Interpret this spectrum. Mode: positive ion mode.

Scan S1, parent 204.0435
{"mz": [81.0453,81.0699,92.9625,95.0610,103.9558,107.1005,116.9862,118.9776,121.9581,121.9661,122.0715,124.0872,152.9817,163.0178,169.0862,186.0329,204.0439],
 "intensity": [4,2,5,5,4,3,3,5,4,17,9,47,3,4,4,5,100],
 "ion": ["C4H5N2+","","","C5H7N2+","","","","","","","C6H8N3+","C6H10N3+","","C4H7N2O3S+","","C6H8N3O2S+","C6H10N3O3S+ (precursor)"]}
Assignment: Tentative composition C6H10N3O3S+. Estimated probability 0.80. Retention 332 s.

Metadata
Acquired on: Q Exactive
Run type: pooled QC
Dataset: Siderophore Standard Mixture with mixed metal additions (Cu,Zn,Fe,Ni,Co,Mn)
Tags: metal addition, siderophore, ionophore, copper, iron, zinc
